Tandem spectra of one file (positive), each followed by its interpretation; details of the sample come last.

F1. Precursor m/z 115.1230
  56.965 | 13
  58.066 | 30 (C3H8N+ (loss of C3H7N))
  69.070 | 5 (C5H9+ (loss of CH6N2))
  70.066 | 3 (C4H8N+ (loss of C2H7N))
  71.030 | 5
  73.065 | 2
  80.035 | 1
  81.070 | 1
  82.014 | 1
  88.076 | 11
  97.065 | 1
  98.097 | 15 (C6H12N+ (loss of NH3))
  113.107 | 5
  115.123 | 100 (precursor)
Interpretation: Ion formula C6H15N2+; adduct and structure open. Eluted at 1.1 min.

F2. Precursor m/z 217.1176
  70.066 | 100 (C4H8N+)
  71.069 | 2
  74.061 | 14 (C3H8NO+)
  84.045 | 10 (C4H6NO+)
  84.081 | 13 (C5H10N+)
  101.071 | 3
  111.117 | 2
  116.071 | 45 (C5H10NO2+)
  129.102 | 8 (C6H13N2O+ (loss of C3H4O3))
  130.050 | 7 (C5H8NO3+ (loss of C4H9NO))
  130.086 | 2
  146.092 | 5
  147.076 | 9 (C5H11N2O3+ (loss of C4H6O))
  147.113 | 5 (C6H15N2O2+ (loss of C3H2O2))
  158.081 | 5 (C7H12NO3+ (loss of C2H5NO))
  158.093 | 6
  159.065 | 3
  199.107 | 3
  200.102 | 18
  201.087 | 2
  217.121 | 18 (precursor)
Interpretation: Likely formula C9H16N2O4 ([M+H]+, ion C9H17N2O4+). Class: Carboxylic acids and derivatives. Eluted at 1.4 min.

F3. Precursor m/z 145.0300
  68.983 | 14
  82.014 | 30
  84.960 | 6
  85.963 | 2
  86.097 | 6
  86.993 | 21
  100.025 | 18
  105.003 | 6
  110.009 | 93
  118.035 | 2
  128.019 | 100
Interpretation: Unassigned. Eluted at 1.2 min.

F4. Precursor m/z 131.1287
  60.056 | 34
  71.941 | 20
  72.081 | 100 (C4H10N+ (loss of CH5N3))
  72.938 | 15
  73.085 | 3
  84.081 | 15
  84.960 | 3
  85.085 | 4
  86.097 | 6
  90.948 | 2
  97.076 | 6
  112.967 | 8
  113.964 | 10
  114.103 | 37 (C5H12N3+ (loss of NH3))
  131.129 | 20 (precursor)
Interpretation: Level 3: C5H14N4 | [M+H]+ | Agmatine or isomer | N=C(N)NCCCCN. Compound class: Organic nitrogen compounds > Organonitrogen compounds. Eluted at 1.2 min.

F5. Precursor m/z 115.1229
  56.965 | 3
  58.066 | 28 (C3H8N+ (loss of C3H7N))
  59.074 | 1
  69.070 | 2 (C5H9+ (loss of CH6N2))
  70.066 | 26 (C4H8N+ (loss of C2H7N))
  84.081 | 1
  88.076 | 3
  97.040 | 1
  98.060 | 7
  98.071 | 6
  98.097 | 16 (C6H12N+ (loss of NH3))
  104.107 | 17
  113.108 | 5
  115.123 | 100 (precursor)
Interpretation: Ion formula C6H15N2+; adduct and structure open. Eluted at 1.4 min.

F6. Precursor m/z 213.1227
  60.081 | 2
  70.066 | 77 (C4H8N+)
  72.081 | 3
  72.917 | 2
  80.050 | 49 (C5H6N+)
  81.053 | 10
  83.061 | 3 (C4H7N2+)
  84.081 | 3 (C5H10N+)
  84.960 | 2
  96.044 | 3
  103.011 | 2
  104.107 | 25 (C5H14NO+)
  110.071 | 14
  113.071 | 12 (C5H9N2O+)
  115.846 | 2
  116.071 | 21 (C5H10NO2+ (loss of C5H7NO))
  120.080 | 5 (C8H10N+ (loss of C2H7NO3))
  123.092 | 2
  124.075 | 2
  129.103 | 3 (C6H13N2O+ (loss of C4H4O2))
  142.048 | 2
  152.070 | 4
  156.077 | 3
  166.097 | 9
  170.862 | 2
  195.075 | 4
  196.108 | 28
  213.123 | 100 (precursor)
Interpretation: Likely formula C10H16N2O3 ([M+H]+, ion C10H17N2O3+). Class: Carboxylic acids and derivatives. Eluted at 1.4 min.
Possible structures for C10H16N2O3 [M+H]+ (probability): Pro-Pro, O=C(O)C1CCCN1C(=O)C1CCCN1, p=0.39 | other, p=0.61

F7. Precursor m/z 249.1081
  60.081 | 9 (C3H10N+)
  70.066 | 10 (C4H8N+)
  72.081 | 7 (C4H10N+)
  74.061 | 40 (C3H8NO+)
  84.045 | 22 (C4H6NO+)
  84.081 | 34 (C5H10N+)
  85.029 | 100 (C4H5O2+)
  87.044 | 23 (C4H7O2+)
  100.112 | 7 (C6H14N+)
  103.039 | 21 (C4H7O3+)
  104.107 | 31 (C5H14NO+)
  120.066 | 9 (C4H10NO3+)
  129.102 | 20 (C6H13N2O+)
  130.050 | 16 (C5H8NO3+)
  130.086 | 7 (C6H12NO2+)
  131.082 | 15 (C5H11N2O2+)
  134.032 | 48
  147.076 | 9 (C5H11N2O3+)
  147.112 | 8 (C6H15N2O2+)
  148.060 | 33 (C5H10NO4+)
  159.076 | 9 (C6H11N2O3+ (loss of C3H6O3))
  165.987 | 7
  176.103 | 9
  181.961 | 18
  185.092 | 7 (C8H13N2O3+ (loss of CH2O2 + H2O))
  189.025 | 6
  189.075 | 9 (C8H13O5+ (loss of CH4N2O))
  230.113 | 8
Interpretation: Likely formula C9H16N2O6 ([M+H]+, ion C9H17N2O6+). Class: Carboxylic acids and derivatives. Eluted at 1.4 min.

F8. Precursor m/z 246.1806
  70.066 | 11 (C4H8N+)
  72.081 | 34 (C4H10N+)
  84.081 | 100 (C5H10N+)
  84.960 | 7
  101.108 | 4
  114.066 | 9 (C4H8N3O+)
  129.102 | 72 (C6H13N2O+)
  130.086 | 52 (C6H12NO2+)
  147.112 | 84 (C6H15N2O2+ (loss of C5H9NO))
  158.092 | 9 (C6H12N3O2+ (loss of C5H12O))
  175.064 | 17
  175.119 | 22
  188.955 | 6
  200.973 | 11
  201.080 | 9
  204.928 | 16
  204.967 | 38
  205.075 | 7
  218.983 | 29
  219.090 | 40
  222.935 | 11
  222.979 | 72
  223.931 | 8
  228.171 | 6 (C11H22N3O2+ (loss of H2O))
  229.130 | 7
  229.156 | 15 (C11H21N2O3+ (loss of NH3))
  237.101 | 4
  246.182 | 33 (precursor)
Interpretation: Likely formula C11H23N3O3 ([M+H]+, ion C11H24N3O3+). Class: Carboxylic acids and derivatives. Eluted at 1.2 min.
Possible structures for C11H23N3O3 [M+H]+ (probability): Valyllysine, CC(C)C(N)C(=O)NC(CCCCN)C(=O)O, p=0.08 | 2-amino-6-(5-aminopentanoylamino)hexanoic acid, NCCCCC(=O)NCCCCC(N)C(=O)O, p=0.04 | Lysylvaline, CC(C)C(NC(=O)C(N)CCCCN)C(=O)O, p=0.03 | other, p=0.85

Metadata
The study covers: Bacteria, Fungi
Instrument: Q Exactive Plus
Setting: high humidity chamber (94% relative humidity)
Material: building material coupon swab
Project: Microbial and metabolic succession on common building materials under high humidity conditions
